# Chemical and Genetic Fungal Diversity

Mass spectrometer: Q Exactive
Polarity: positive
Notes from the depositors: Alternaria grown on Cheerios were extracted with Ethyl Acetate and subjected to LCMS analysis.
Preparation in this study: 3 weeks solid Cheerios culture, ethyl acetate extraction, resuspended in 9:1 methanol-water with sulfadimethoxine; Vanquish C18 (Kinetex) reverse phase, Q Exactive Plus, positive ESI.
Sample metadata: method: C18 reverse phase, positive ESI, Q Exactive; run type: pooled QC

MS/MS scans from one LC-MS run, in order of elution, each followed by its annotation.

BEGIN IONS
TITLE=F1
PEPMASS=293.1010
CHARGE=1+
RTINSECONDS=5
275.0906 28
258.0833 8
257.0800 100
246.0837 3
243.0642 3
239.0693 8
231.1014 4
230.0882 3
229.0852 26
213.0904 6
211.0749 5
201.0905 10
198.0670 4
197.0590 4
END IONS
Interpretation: Neutral formula C15H16O6 ([M+H]+); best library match Altenuene, SMILES COc1cc(O)c2c(c1)C1=CC(O)C(O)CC1(C)OC2=O. Belongs to Organoheterocyclic compounds > Benzopyrans.
Peaks:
  275.0906 C15H15O5+
  257.0800 C15H13O4+
  239.0693 C15H11O3+
  231.1014 C14H15O3+
  229.0852 C14H13O3+
  213.0904 C14H13O2+
  211.0749 C14H11O2+
  201.0905 C13H13O2+
  197.0590 C13H9O2+

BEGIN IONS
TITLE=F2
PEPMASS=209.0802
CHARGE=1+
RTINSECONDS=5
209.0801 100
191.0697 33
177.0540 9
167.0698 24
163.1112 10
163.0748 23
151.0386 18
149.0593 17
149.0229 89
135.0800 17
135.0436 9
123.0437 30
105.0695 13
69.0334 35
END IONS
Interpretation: The ion is C11H13O4+. Possibly formed in the source. Confidence 0.99.
Peaks:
  209.0801 C11H13O4+ (precursor)
  191.0697 C11H11O3+
  177.0540 C10H9O3+
  167.0698 C9H11O3+
  163.0748 C10H11O2+
  151.0386 C8H7O3+
  149.0593 C9H9O2+
  149.0229 C8H5O3+
  135.0800 C9H11O+
  135.0436 C8H7O2+
  123.0437 C7H7O2+
  105.0695 C8H9+
  69.0334 C4H5O+

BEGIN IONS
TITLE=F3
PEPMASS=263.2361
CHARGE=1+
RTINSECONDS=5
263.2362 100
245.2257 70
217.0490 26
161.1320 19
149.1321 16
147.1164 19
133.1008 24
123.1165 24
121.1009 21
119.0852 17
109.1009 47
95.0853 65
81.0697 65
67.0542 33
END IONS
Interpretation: The ion is C18H31O+. Class: Fatty Acyls. Confidence 1.00.
Peaks:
  263.2362 C18H31O+ (precursor)
  245.2257 C18H29+
  161.1320 C12H17+
  149.1321 C11H17+
  147.1164 C11H15+
  133.1008 C10H13+
  123.1165 C9H15+
  121.1009 C9H13+
  119.0852 C9H11+
  109.1009 C8H13+
  95.0853 C7H11+
  81.0697 C6H9+
  67.0542 C5H7+

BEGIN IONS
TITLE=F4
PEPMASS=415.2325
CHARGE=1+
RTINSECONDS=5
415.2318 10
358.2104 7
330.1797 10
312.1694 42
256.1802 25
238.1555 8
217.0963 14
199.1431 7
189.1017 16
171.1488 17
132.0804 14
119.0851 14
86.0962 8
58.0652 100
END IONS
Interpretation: Putatively Tentoxin (C22H30N4O4, [M+H]+): CC(C)CC1NC(=O)C(C)N(C)C(=O)CNC(=O)C(=Cc2ccccc2)N(C)C1=O Isomers are not excluded. Class: Carboxylic acids and derivatives.
Peaks:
  415.2318 C22H31N4O4+ (precursor)
  358.2104 C20H28N3O3+
  330.1797 C18H24N3O3+
  312.1694 C18H22N3O2+
  256.1802 C16H22N3+
  217.0963 C12H13N2O2+
  199.1431 C10H19N2O2+
  189.1017 C11H13N2O+
  171.1488 C9H19N2O+
  132.0804 C9H10N+
  86.0962 C5H12N+
  58.0652 C3H8N+

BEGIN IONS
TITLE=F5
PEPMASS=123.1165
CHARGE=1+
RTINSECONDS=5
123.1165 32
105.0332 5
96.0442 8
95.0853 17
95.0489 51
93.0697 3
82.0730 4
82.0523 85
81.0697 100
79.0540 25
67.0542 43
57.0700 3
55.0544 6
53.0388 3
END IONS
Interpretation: The ion is C9H15+. Confidence 0.98.
Peaks:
  123.1165 C9H15+ (precursor)
  95.0853 C7H11+
  81.0697 C6H9+
  79.0540 C6H7+
  67.0542 C5H7+
  55.0544 C4H7+

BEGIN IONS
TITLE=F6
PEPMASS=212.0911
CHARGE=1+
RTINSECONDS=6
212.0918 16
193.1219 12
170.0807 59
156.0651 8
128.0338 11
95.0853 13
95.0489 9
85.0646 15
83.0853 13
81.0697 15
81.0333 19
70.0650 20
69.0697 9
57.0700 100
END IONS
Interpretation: The ion is C10H14NO4+. Confidence 0.99.
Peaks:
  212.0918 C10H14NO4+ (precursor)
  170.0807 C8H12NO3+
  156.0651 C7H10NO3+
  128.0338 C5H6NO3+
  95.0853 C7H11+
  95.0489 C6H7O+
  85.0646 C5H9O+
  83.0853 C6H11+
  81.0697 C6H9+
  81.0333 C5H5O+
  70.0650 C4H8N+
  69.0697 C5H9+
  57.0700 C4H9+

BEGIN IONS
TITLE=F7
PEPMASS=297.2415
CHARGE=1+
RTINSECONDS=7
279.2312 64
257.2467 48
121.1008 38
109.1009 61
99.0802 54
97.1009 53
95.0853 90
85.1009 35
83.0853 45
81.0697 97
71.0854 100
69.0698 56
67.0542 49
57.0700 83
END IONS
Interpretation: The ion is C18H33O3+. Confidence 1.00.
Peaks:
  279.2312 C18H31O2+
  121.1008 C9H13+
  109.1009 C8H13+
  99.0802 C6H11O+
  97.1009 C7H13+
  95.0853 C7H11+
  85.1009 C6H13+
  83.0853 C6H11+
  81.0697 C6H9+
  71.0854 C5H11+
  69.0698 C5H9+
  67.0542 C5H7+
  57.0700 C4H9+

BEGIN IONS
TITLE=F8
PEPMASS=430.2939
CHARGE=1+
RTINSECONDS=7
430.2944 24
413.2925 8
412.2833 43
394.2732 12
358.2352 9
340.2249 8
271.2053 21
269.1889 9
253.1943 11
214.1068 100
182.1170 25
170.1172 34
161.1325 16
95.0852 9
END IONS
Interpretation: Level 3: C26H39NO4 | [M+H]+ | CCC(C)c1c(O)c(C(=O)C2C3C(C)CC(C)CC3C=CC2C2(C)OC2C)c(O)n1C or isomer.
Peaks:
  430.2944 C26H40NO4+ (precursor)
  412.2833 C26H38NO3+
  394.2732 C26H36NO2+
  340.2249 C22H30NO2+
  214.1068 C10H16NO4+
  182.1170 C10H16NO2+
  170.1172 C9H16NO2+
  161.1325 C12H17+
  95.0852 C7H11+

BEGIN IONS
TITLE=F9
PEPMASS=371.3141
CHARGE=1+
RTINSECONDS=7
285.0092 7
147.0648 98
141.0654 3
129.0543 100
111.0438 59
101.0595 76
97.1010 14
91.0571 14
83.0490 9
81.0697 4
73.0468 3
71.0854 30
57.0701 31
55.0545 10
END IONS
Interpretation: C22H42O4, [M+H]+: Di(2-ethylhexyl) adipate or an isomer (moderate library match). C(OC(=O)CCCCC(=O)OCC(CC)CCCC)C(CC)CCCC. Belongs to Fatty Acyls.
Peaks:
  147.0648 C6H11O4+
  129.0543 C6H9O3+
  111.0438 C6H7O2+
  101.0595 C5H9O2+
  83.0490 C5H7O+
  71.0854 C5H11+
  57.0701 C4H9+
  55.0545 C4H7+

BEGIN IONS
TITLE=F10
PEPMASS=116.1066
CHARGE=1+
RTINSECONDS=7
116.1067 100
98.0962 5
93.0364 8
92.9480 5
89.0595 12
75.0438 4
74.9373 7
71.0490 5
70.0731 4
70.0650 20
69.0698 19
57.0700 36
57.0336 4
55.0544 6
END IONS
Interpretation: The ion is C6H14NO+. Confidence 1.00.
Peaks:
  116.1067 C6H14NO+ (precursor)
  98.0962 C6H12N+
  71.0490 C4H7O+
  70.0650 C4H8N+
  69.0698 C5H9+
  57.0700 C4H9+
  57.0336 C3H5O+
  55.0544 C4H7+

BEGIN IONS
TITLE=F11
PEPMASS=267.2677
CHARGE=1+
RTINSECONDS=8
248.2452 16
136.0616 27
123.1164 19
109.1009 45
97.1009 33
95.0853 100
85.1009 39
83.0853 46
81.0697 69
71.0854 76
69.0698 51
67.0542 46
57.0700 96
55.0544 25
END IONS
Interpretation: The ion is C18H35O+. Class: Fatty Acyls. Confidence 1.00.
Peaks:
  123.1164 C9H15+
  109.1009 C8H13+
  97.1009 C7H13+
  95.0853 C7H11+
  85.1009 C6H13+
  83.0853 C6H11+
  81.0697 C6H9+
  71.0854 C5H11+
  69.0698 C5H9+
  67.0542 C5H7+
  57.0700 C4H9+
  55.0544 C4H7+

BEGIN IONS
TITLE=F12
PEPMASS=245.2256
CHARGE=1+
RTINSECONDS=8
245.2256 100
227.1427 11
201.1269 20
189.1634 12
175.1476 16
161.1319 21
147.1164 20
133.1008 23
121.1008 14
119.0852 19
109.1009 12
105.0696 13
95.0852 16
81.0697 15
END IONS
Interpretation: Formula only (level 4): ion C18H29+; adduct uncertain.
Peaks:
  245.2256 C18H29+ (precursor)
  189.1634 C14H21+
  175.1476 C13H19+
  161.1319 C12H17+
  147.1164 C11H15+
  133.1008 C10H13+
  121.1008 C9H13+
  119.0852 C9H11+
  109.1009 C8H13+
  105.0696 C8H9+
  95.0852 C7H11+
  81.0697 C6H9+

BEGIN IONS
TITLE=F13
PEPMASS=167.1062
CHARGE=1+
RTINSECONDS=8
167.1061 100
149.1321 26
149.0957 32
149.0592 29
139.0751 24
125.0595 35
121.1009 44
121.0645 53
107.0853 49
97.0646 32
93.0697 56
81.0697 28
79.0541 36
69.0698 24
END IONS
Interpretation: The ion is C10H15O2+. Confidence 1.00.
Peaks:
  167.1061 C10H15O2+ (precursor)
  149.0957 C10H13O+
  139.0751 C8H11O2+
  125.0595 C7H9O2+
  121.1009 C9H13+
  121.0645 C8H9O+
  107.0853 C8H11+
  97.0646 C6H9O+
  93.0697 C7H9+
  81.0697 C6H9+
  79.0541 C6H7+
  69.0698 C5H9+

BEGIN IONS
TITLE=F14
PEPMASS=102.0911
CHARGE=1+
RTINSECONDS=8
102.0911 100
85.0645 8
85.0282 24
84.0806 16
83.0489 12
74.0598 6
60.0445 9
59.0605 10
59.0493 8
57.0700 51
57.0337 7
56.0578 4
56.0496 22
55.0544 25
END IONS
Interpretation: The ion is C5H12NO+. Confidence 1.00.
Peaks:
  102.0911 C5H12NO+ (precursor)
  85.0645 C5H9O+
  84.0806 C5H10N+
  74.0598 C3H8NO+
  60.0445 C2H6NO+
  59.0493 C3H7O+
  57.0700 C4H9+
  57.0337 C3H5O+
  56.0496 C3H6N+
  55.0544 C4H7+

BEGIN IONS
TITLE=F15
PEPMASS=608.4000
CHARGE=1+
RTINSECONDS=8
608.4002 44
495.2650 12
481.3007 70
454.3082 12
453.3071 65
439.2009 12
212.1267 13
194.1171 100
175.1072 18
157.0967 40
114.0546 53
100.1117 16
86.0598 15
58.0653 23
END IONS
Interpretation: Likely formula C31H53N5O7 ([M+H]+, ion C31H54N5O7+). Class: Peptidomimetics. Confidence 0.98.
Possible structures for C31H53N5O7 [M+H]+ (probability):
  CCC(C)C1NC(=O)C2CCCN2C(=O)C(C(C)CC)OC(=O)CCNC(=O)C(C)N(C)C(=O)C(C(C)CC)N(C)C1=O, p=0.07
  CCC(C)C1N=C(O)C2CCCN2C(=O)C(CC(C)C)OC(=O)CCN=C(O)C(C)N(C)C(=O)C(C(C)CC)N(C)C1=O, p=0.06
  something else, p=0.87
Peaks:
  608.4002 C31H54N5O7+ (precursor)
  481.3007 C24H41N4O6+
  212.1267 C11H18NO3+
  194.1171 C11H16NO2+
  175.1072 C7H15N2O3+
  157.0967 C7H13N2O2+
  114.0546 C5H8NO2+
  100.1117 C6H14N+
  86.0598 C4H8NO+
  58.0653 C3H8N+

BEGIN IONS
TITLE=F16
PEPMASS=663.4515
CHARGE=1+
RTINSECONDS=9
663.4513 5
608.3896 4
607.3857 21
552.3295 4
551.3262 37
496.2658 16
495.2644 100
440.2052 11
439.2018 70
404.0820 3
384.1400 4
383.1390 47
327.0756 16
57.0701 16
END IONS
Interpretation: Tris(2,4-di-tert-butylphenyl)phosphate, C42H63O4P, [M+H]+, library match (level 2). SMILES CC(C)(C)c1ccc(OP(=O)(Oc2ccc(C(C)(C)C)cc2C(C)(C)C)Oc2ccc(C(C)(C)C)cc2C(C)(C)C)c(C(C)(C)C)c1. Compound class: Organic acids and derivatives > Organic phosphoric acids and derivatives.
Peaks:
  663.4513 C42H64O4P+ (precursor)
  551.3262 C34H48O4P+
  495.2644 C30H40O4P+
  439.2018 C26H32O4P+
  383.1390 C22H24O4P+

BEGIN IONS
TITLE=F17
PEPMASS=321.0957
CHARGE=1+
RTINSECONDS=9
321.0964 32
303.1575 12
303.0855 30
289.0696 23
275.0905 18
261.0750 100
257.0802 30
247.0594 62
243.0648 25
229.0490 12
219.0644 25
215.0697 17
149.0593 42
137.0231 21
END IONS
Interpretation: The ion is C16H17O7+. Class: Benzopyrans. Confidence 1.00.
Peaks:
  321.0964 C16H17O7+ (precursor)
  303.0855 C16H15O6+
  289.0696 C15H13O6+
  275.0905 C15H15O5+
  261.0750 C14H13O5+
  257.0802 C15H13O4+
  247.0594 C13H11O5+
  243.0648 C14H11O4+
  229.0490 C13H9O4+
  219.0644 C12H11O4+
  215.0697 C13H11O3+
  149.0593 C9H9O2+
  137.0231 C7H5O3+

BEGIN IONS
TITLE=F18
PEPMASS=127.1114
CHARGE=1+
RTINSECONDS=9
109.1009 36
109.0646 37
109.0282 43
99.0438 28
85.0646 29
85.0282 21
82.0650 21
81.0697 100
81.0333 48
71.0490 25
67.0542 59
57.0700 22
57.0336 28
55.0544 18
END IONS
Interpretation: Likely formula C8H14O ([M+H]+, ion C8H15O+). Confidence 0.98.
Peaks:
  109.1009 C8H13+
  85.0646 C5H9O+
  81.0697 C6H9+
  71.0490 C4H7O+
  67.0542 C5H7+
  57.0700 C4H9+
  57.0336 C3H5O+
  55.0544 C4H7+

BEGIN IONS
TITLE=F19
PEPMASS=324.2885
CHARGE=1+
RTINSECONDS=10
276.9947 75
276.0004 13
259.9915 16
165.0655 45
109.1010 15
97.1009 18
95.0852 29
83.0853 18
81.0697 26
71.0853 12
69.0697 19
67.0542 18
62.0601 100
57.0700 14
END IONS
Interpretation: N-acylethanolamine; NAE 18:2; C20H37NO2; [M+H]+. Double-bond position and branching are not determined.
Peaks:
  109.1010 C8H13+
  97.1009 C7H13+
  95.0852 C7H11+
  83.0853 C6H11+
  81.0697 C6H9+
  71.0853 C5H11+
  69.0697 C5H9+
  67.0542 C5H7+
  62.0601 C2H8NO+
  57.0700 C4H9+

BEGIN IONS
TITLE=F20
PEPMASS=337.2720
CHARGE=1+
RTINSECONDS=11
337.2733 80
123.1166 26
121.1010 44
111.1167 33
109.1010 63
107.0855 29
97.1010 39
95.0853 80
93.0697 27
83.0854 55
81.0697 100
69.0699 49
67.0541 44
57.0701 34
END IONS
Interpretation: The ion is C21H37O3+. Confidence 1.00.
Peaks:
  337.2733 C21H37O3+ (precursor)
  123.1166 C9H15+
  121.1010 C9H13+
  111.1167 C8H15+
  109.1010 C8H13+
  107.0855 C8H11+
  97.1010 C7H13+
  95.0853 C7H11+
  93.0697 C7H9+
  83.0854 C6H11+
  81.0697 C6H9+
  69.0699 C5H9+
  67.0541 C5H7+
  57.0701 C4H9+

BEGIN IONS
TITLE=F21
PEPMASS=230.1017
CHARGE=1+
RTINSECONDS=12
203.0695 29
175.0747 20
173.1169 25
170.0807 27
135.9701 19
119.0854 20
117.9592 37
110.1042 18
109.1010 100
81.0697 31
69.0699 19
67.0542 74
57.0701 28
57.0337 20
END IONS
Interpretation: The ion is C10H16NO5+. Confidence 0.97.
Peaks:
  170.0807 C8H12NO3+
  119.0854 C9H11+
  109.1010 C8H13+
  81.0697 C6H9+
  69.0699 C5H9+
  67.0542 C5H7+
  57.0701 C4H9+
  57.0337 C3H5O+

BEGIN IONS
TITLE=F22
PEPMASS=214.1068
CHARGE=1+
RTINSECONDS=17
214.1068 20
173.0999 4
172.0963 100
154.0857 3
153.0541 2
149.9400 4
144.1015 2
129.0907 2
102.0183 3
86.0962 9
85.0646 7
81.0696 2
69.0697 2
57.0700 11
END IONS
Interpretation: The ion is C10H16NO4+. Confidence 1.00.
Peaks:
  214.1068 C10H16NO4+ (precursor)
  172.0963 C8H14NO3+
  86.0962 C5H12N+
  85.0646 C5H9O+
  57.0700 C4H9+

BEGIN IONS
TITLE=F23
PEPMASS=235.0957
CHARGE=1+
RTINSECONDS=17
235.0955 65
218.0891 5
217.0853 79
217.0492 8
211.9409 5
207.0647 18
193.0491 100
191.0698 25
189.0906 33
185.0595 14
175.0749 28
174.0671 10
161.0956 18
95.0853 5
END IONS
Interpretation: Likely formula C13H14O4 ([M+H]+, ion C13H15O4+). Confidence 0.81.
Peaks:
  235.0955 C13H15O4+ (precursor)
  217.0853 C13H13O3+
  207.0647 C11H11O4+
  193.0491 C10H9O4+
  191.0698 C11H11O3+
  189.0906 C12H13O2+
  185.0595 C12H9O2+
  175.0749 C11H11O2+
  161.0956 C11H13O+
  95.0853 C7H11+

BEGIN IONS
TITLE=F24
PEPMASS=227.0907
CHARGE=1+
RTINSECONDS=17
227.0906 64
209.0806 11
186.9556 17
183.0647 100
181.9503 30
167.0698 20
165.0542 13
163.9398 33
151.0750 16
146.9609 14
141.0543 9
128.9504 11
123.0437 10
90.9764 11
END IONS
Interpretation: Likely formula C11H14O5 ([M+H]+, ion C11H15O5+). Confidence 0.94.
Possible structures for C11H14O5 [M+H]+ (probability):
  pyrenocine B, COc1cc(=O)oc(C)c1C(=O)CC(C)O, p=0.26
  Cc1c(O)c2c(oc1=O)C(C)(O)C(C)OC2, p=0.04
  something else, p=0.70
Peaks:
  227.0906 C11H15O5+ (precursor)
  209.0806 C11H13O4+
  183.0647 C9H11O4+
  167.0698 C9H11O3+
  165.0542 C9H9O3+
  151.0750 C9H11O2+
  141.0543 C7H9O3+
  123.0437 C7H7O2+

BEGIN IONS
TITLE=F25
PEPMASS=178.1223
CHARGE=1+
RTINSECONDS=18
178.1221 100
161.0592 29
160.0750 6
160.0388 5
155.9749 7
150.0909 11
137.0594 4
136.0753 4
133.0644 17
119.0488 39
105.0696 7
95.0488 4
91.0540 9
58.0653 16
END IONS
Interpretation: The ion is C11H16NO+. Confidence 0.96.
Possible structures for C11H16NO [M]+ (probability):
  (2-formylphenyl)methyl-trimethylazanium, C[N+](C)(C)Cc1ccccc1C=O, p=0.25
  trimethyl(phenacyl)azanium, C[N+](C)(C)CC(=O)c1ccccc1, p=0.04
  (3-formylphenyl)methyl-trimethylazanium, C[N+](C)(C)Cc1cccc(C=O)c1, p=0.03
  something else, p=0.68
Peaks:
  178.1221 C11H16NO+ (precursor)
  150.0909 C9H12NO+
  136.0753 C8H10NO+
  133.0644 C9H9O+
  119.0488 C8H7O+
  105.0696 C8H9+
  95.0488 C6H7O+
  91.0540 C7H7+
  58.0653 C3H8N+

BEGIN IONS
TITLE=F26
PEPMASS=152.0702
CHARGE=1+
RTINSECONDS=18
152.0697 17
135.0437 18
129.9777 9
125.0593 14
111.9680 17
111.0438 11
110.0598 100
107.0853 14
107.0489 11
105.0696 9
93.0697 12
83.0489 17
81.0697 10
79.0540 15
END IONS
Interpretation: The ion is C8H10NO2+. Confidence 1.00.
Peaks:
  152.0697 C8H10NO2+ (precursor)
  135.0437 C8H7O2+
  125.0593 C7H9O2+
  111.0438 C6H7O2+
  110.0598 C6H8NO+
  107.0489 C7H7O+
  93.0697 C7H9+
  83.0489 C5H7O+
  81.0697 C6H9+
  79.0540 C6H7+

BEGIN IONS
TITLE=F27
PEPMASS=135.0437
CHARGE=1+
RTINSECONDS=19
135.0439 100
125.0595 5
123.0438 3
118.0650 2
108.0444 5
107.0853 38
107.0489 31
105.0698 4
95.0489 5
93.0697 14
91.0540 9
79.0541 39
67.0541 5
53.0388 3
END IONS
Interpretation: The ion is C8H7O2+. Confidence 1.00.
Peaks:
  135.0439 C8H7O2+ (precursor)
  107.0489 C7H7O+
  91.0540 C7H7+
  79.0541 C6H7+
  53.0388 C4H5+

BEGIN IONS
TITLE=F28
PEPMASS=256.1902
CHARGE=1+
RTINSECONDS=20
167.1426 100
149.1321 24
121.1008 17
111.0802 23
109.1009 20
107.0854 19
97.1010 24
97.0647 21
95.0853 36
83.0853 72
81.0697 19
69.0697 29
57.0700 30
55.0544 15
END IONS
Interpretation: The ion is C14H26NO3+. Confidence 1.00.
Peaks:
  167.1426 C11H19O+
  149.1321 C11H17+
  121.1008 C9H13+
  111.0802 C7H11O+
  109.1009 C8H13+
  107.0854 C8H11+
  97.1010 C7H13+
  97.0647 C6H9O+
  95.0853 C7H11+
  83.0853 C6H11+
  81.0697 C6H9+
  69.0697 C5H9+
  57.0700 C4H9+
  55.0544 C4H7+

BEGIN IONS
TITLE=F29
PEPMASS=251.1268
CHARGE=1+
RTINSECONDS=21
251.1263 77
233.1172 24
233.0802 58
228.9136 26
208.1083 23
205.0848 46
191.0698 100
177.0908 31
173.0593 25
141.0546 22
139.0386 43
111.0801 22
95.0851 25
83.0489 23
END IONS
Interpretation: The ion is C14H19O4+. Confidence 0.99.
Peaks:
  251.1263 C14H19O4+ (precursor)
  233.1172 C14H17O3+
  208.1083 C12H16O3+•
  205.0848 C12H13O3+
  191.0698 C11H11O3+
  177.0908 C11H13O2+
  173.0593 C11H9O2+
  141.0546 C7H9O3+
  139.0386 C7H7O3+
  111.0801 C7H11O+
  95.0851 C7H11+
  83.0489 C5H7O+

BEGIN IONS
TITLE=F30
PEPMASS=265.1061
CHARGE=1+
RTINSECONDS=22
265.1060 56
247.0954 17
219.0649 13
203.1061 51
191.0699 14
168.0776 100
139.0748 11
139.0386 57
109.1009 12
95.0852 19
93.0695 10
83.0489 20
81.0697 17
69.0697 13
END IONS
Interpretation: The ion is C14H17O5+. Confidence 1.00.
Peaks:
  265.1060 C14H17O5+ (precursor)
  247.0954 C14H15O4+
  219.0649 C12H11O4+
  203.1061 C13H15O2+
  191.0699 C11H11O3+
  168.0776 C9H12O3+•
  139.0748 C8H11O2+
  139.0386 C7H7O3+
  109.1009 C8H13+
  95.0852 C7H11+
  93.0695 C7H9+
  83.0489 C5H7O+
  81.0697 C6H9+
  69.0697 C5H9+
